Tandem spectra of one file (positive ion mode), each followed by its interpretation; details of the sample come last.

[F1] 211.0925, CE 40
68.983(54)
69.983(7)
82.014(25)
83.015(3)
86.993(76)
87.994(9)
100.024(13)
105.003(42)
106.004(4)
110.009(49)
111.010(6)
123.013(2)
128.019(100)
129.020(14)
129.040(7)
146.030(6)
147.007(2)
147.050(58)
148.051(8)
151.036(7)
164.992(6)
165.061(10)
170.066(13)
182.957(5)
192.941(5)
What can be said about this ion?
Not annotated. RT = 7.7 min

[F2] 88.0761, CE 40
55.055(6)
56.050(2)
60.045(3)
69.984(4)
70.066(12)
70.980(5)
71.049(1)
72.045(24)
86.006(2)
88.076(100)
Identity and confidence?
The ion is C4H10NO+. RT = 7.9 min.
Peak assignments: m/z 88.076 precursor; m/z 72.045 C3H6NO+ (loss of CH4); m/z 71.049 C4H7O+ (loss of NH3); m/z 70.066 C4H8N+ (loss of H2O); m/z 60.045 C2H6NO+ (loss of C2H4); m/z 56.050 C3H6N+ (loss of CH4O)
Chance of each structure for C4H9NO [M+H]+: Isobutyramide, CC(C)C(N)=O, p=0.34; Dimethylacetamide, CC(=O)N(C)C, p=0.17; Butyramide, CCCC(N)=O, p=0.13; 2-amino-2-methylcyclopropan-1-ol, CC1(N)CC1O, p=0.04; butanal oxime, CCCC=NO, p=0.04; other, p=0.28

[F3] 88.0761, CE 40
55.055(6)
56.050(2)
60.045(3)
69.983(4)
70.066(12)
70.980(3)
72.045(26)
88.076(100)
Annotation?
The ion is C4H10NO+. RT = 7.8 min.
Peak assignments: m/z 88.076 precursor; m/z 72.045 C3H6NO+ (loss of CH4); m/z 70.066 C4H8N+ (loss of H2O); m/z 60.045 C2H6NO+ (loss of C2H4); m/z 56.050 C3H6N+ (loss of CH4O)
Chance of each structure for C4H9NO [M+H]+: Isobutyramide, CC(C)C(N)=O, p=0.34; Dimethylacetamide, CC(=O)N(C)C, p=0.17; Butyramide, CCCC(N)=O, p=0.13; 2-amino-2-methylcyclopropan-1-ol, CC1(N)CC1O, p=0.04; butanal oxime, CCCC=NO, p=0.04; other, p=0.28

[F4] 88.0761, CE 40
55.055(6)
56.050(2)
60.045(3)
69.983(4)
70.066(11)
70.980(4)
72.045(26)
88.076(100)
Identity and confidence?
The ion is C4H10NO+. RT = 7.9 min.
Peak assignments: m/z 88.076 precursor; m/z 72.045 C3H6NO+ (loss of CH4); m/z 70.066 C4H8N+ (loss of H2O); m/z 60.045 C2H6NO+ (loss of C2H4); m/z 56.050 C3H6N+ (loss of CH4O)
Chance of each structure for C4H9NO [M+H]+: Isobutyramide, CC(C)C(N)=O, p=0.34; Dimethylacetamide, CC(=O)N(C)C, p=0.17; Butyramide, CCCC(N)=O, p=0.13; 2-amino-2-methylcyclopropan-1-ol, CC1(N)CC1O, p=0.04; butanal oxime, CCCC=NO, p=0.04; other, p=0.28

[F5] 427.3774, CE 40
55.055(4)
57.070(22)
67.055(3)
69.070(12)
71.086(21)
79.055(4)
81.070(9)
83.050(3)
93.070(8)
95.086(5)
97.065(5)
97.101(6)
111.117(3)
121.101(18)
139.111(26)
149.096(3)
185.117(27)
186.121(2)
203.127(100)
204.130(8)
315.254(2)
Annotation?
Ion C26H51O4+, likely [M+H]+ of C26H50O4; structure open. Likely class: Fatty Acyls. RT = 7.5 min.
Peak assignments: m/z 203.127 C10H19O4+; m/z 185.117 C10H17O3+; m/z 139.111 C9H15O+; m/z 121.101 C9H13+; m/z 97.101 C7H13+; m/z 97.065 C6H9O+; m/z 95.086 C7H11+; m/z 93.070 C7H9+; m/z 81.070 C6H9+; m/z 71.086 C5H11+; m/z 69.070 C5H9+; m/z 57.070 C4H9+
Chance of each structure for C26H50O4 [M+H]+: bis (2ethylhexyl) sebacate, CCCCC(CC)COC(=O)CCCCCCCCC(=O)OCC(CC)CCCC, p=0.11; Dioctyl sebacate, CCCCCCCCOC(=O)CCCCCCCCC(=O)OCCCCCCCC, p=0.08; other, p=0.81

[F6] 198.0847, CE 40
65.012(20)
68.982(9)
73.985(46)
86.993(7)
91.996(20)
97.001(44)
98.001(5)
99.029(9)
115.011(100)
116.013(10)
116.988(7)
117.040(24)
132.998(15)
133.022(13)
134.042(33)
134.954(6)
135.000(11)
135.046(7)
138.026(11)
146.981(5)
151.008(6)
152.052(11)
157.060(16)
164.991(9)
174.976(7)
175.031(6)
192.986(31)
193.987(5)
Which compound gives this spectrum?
Unassigned. RT = 7.6 min

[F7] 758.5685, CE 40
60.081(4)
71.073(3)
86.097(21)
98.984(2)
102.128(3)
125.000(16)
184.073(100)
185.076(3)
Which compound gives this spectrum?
Level 3: PC 34:2 | C42H80NO8P | [M+H]+. RT = 7.5 min.
Peak assignments: m/z 184.073 C5H15NO4P+; m/z 125.000 C2H6O4P+; m/z 86.097 C5H12N+; m/z 60.081 C3H10N+

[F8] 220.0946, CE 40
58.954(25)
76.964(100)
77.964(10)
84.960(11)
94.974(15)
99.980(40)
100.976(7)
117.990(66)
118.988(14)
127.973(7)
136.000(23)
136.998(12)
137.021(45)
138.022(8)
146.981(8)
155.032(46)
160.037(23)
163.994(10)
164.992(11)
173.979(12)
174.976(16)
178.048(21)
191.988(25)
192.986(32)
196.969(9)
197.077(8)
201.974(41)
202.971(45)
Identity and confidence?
No confident match or formula. RT = 7.8 min

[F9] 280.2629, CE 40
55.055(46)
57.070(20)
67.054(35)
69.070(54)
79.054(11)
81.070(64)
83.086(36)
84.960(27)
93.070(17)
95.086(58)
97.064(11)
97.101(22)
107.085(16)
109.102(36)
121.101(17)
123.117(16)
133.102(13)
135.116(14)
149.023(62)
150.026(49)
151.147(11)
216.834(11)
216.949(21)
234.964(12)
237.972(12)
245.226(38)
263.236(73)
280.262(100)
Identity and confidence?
The ion is C18H34NO+. RT = 7.9 min.
Peak assignments: m/z 280.262 precursor; m/z 263.236 C18H31O+ (loss of NH3); m/z 245.226 C18H29+ (loss of H2O + NH3); m/z 133.102 C10H13+; m/z 123.117 C9H15+; m/z 121.101 C9H13+; m/z 109.102 C8H13+; m/z 107.085 C8H11+; m/z 97.101 C7H13+; m/z 97.064 C6H9O+; m/z 95.086 C7H11+; m/z 93.070 C7H9+; m/z 83.086 C6H11+; m/z 81.070 C6H9+; m/z 79.054 C6H7+; m/z 69.070 C5H9+; m/z 67.054 C5H7+; m/z 57.070 C4H9+; m/z 55.055 C4H7+

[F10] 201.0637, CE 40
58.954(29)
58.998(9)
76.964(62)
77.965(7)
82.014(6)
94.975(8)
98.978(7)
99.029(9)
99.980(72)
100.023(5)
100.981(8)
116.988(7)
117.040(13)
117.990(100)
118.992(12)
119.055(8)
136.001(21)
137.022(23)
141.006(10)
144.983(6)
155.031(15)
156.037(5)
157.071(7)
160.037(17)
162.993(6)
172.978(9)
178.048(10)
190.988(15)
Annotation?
Not annotated. RT = 7.6 min

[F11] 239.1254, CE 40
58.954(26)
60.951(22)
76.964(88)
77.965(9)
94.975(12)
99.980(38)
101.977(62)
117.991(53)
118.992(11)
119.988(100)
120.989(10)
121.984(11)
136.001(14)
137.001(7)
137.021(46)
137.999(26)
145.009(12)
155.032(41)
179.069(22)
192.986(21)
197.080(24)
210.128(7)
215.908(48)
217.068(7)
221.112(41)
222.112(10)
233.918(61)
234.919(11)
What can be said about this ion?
Not annotated. RT = 7.6 min

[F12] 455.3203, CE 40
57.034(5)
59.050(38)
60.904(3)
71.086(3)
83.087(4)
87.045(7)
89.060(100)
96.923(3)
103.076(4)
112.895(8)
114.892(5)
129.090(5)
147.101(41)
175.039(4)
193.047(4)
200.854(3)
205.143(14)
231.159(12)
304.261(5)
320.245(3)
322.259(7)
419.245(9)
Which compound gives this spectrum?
Ion C22H47O9+, likely [M+H]+ of C22H46O9; structure open. Likely class: Organooxygen compounds. RT = 7.5 min.
Peak assignments: m/z 231.159 C12H23O4+; m/z 205.143 C10H21O4+; m/z 147.101 C7H15O3+; m/z 129.090 C7H13O2+; m/z 103.076 C5H11O2+; m/z 89.060 C4H9O2+; m/z 87.045 C4H7O2+; m/z 59.050 C3H7O+; m/z 57.034 C3H5O+

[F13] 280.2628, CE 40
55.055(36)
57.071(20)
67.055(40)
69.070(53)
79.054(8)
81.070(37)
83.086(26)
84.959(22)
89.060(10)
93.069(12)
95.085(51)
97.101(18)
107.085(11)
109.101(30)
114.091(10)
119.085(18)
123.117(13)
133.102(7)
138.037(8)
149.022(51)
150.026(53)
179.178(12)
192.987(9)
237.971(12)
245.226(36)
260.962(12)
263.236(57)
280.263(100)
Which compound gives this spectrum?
The ion is C18H34NO+. RT = 8.0 min.
Peak assignments: m/z 280.263 precursor; m/z 263.236 C18H31O+ (loss of NH3); m/z 245.226 C18H29+ (loss of H2O + NH3); m/z 133.102 C10H13+; m/z 123.117 C9H15+; m/z 119.085 C9H11+; m/z 114.091 C6H12NO+; m/z 109.101 C8H13+; m/z 107.085 C8H11+; m/z 97.101 C7H13+; m/z 95.085 C7H11+; m/z 93.069 C7H9+; m/z 83.086 C6H11+; m/z 81.070 C6H9+; m/z 79.054 C6H7+; m/z 69.070 C5H9+; m/z 67.055 C5H7+; m/z 57.071 C4H9+; m/z 55.055 C4H7+

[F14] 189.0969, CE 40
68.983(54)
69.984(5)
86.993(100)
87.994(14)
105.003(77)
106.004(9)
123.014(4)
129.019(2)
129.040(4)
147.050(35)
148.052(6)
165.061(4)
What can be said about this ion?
No annotation. RT = 7.8 min

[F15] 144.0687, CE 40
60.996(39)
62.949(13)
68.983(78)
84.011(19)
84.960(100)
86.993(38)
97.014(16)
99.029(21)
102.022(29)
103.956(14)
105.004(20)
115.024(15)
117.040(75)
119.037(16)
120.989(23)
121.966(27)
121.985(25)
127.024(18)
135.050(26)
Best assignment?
Unassigned. RT = 7.9 min

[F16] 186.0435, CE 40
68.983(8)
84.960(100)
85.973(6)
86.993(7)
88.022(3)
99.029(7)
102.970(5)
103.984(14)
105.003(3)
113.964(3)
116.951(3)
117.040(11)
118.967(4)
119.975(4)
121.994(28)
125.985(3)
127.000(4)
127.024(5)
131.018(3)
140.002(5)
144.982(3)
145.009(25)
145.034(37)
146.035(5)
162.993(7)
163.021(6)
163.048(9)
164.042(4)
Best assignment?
Unassigned. RT = 7.9 min

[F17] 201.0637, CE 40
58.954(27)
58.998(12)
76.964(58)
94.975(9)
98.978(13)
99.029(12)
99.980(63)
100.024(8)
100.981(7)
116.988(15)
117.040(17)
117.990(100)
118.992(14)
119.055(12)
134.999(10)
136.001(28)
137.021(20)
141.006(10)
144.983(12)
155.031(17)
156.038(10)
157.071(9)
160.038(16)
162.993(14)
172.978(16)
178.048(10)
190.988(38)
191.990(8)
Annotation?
No confident match or formula. RT = 7.7 min

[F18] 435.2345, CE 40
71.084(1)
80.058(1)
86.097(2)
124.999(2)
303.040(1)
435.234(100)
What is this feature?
Not annotated. RT = 7.5 min

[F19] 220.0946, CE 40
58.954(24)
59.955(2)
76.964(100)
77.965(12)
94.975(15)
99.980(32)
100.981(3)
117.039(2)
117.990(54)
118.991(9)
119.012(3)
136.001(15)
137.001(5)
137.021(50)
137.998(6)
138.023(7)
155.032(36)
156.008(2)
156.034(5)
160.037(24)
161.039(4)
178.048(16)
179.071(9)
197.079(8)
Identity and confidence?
Unassigned. RT = 7.6 min

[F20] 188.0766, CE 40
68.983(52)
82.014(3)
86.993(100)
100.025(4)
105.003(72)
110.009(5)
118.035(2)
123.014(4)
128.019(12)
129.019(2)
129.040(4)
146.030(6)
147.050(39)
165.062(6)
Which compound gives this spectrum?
No annotation. RT = 7.8 min

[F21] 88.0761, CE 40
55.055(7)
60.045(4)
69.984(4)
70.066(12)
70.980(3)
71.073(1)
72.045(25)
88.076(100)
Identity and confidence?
The ion is C4H10NO+. RT = 7.8 min.
Peak assignments: m/z 88.076 precursor; m/z 72.045 C3H6NO+ (loss of CH4); m/z 70.066 C4H8N+ (loss of H2O); m/z 60.045 C2H6NO+ (loss of C2H4)
Chance of each structure for C4H9NO [M+H]+: Isobutyramide, CC(C)C(N)=O, p=0.34; Dimethylacetamide, CC(=O)N(C)C, p=0.17; Butyramide, CCCC(N)=O, p=0.13; 2-amino-2-methylcyclopropan-1-ol, CC1(N)CC1O, p=0.04; butanal oxime, CCCC=NO, p=0.04; other, p=0.28

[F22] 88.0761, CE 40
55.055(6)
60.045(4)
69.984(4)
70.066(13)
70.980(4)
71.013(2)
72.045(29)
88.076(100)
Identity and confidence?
The ion is C4H10NO+. RT = 8.0 min.
Peak assignments: m/z 88.076 precursor; m/z 72.045 C3H6NO+ (loss of CH4); m/z 70.066 C4H8N+ (loss of H2O); m/z 60.045 C2H6NO+ (loss of C2H4)
Chance of each structure for C4H9NO [M+H]+: Isobutyramide, CC(C)C(N)=O, p=0.34; Dimethylacetamide, CC(=O)N(C)C, p=0.17; Butyramide, CCCC(N)=O, p=0.13; 2-amino-2-methylcyclopropan-1-ol, CC1(N)CC1O, p=0.04; butanal oxime, CCCC=NO, p=0.04; other, p=0.28

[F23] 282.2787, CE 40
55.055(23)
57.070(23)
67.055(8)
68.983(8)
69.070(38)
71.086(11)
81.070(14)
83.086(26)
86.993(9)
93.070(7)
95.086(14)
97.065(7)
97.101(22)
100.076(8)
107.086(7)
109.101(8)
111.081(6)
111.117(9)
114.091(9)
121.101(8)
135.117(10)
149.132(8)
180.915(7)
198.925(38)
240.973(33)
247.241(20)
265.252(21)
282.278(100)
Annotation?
The ion is C18H36NO+. Likely class: Fatty Acyls. RT = 7.5 min.
Peak assignments: m/z 282.278 precursor; m/z 149.132 C11H17+; m/z 135.117 C10H15+; m/z 121.101 C9H13+; m/z 114.091 C6H12NO+; m/z 111.117 C8H15+; m/z 111.081 C7H11O+; m/z 109.101 C8H13+; m/z 107.086 C8H11+; m/z 100.076 C5H10NO+; m/z 97.101 C7H13+; m/z 97.065 C6H9O+; m/z 95.086 C7H11+; m/z 93.070 C7H9+; m/z 83.086 C6H11+; m/z 81.070 C6H9+; m/z 71.086 C5H11+; m/z 69.070 C5H9+; m/z 67.055 C5H7+; m/z 57.070 C4H9+; m/z 55.055 C4H7+

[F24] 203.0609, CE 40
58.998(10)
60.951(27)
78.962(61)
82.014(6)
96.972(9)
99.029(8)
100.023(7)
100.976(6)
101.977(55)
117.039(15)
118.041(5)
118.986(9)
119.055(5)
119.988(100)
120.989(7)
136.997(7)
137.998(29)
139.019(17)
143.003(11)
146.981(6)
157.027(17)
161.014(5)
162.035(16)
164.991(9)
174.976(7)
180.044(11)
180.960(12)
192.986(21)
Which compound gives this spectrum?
No confident match or formula. RT = 7.8 min

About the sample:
Sample origin: Homo sapiens
Acquired on: Thermo Q Exactive HF-X Orbitrap
Method: positive ion mode
Material: gastric cancer cells
Genotype: ESRP1 knockdown (shRNA)
Strain: SNU-668 Erastin-resistant
Sample: treatment: Knockout; chromatography: Reversed phase; ACQUITY UPLC HSS T3 (100 x 2.1 mm, 1.8 µm)
Data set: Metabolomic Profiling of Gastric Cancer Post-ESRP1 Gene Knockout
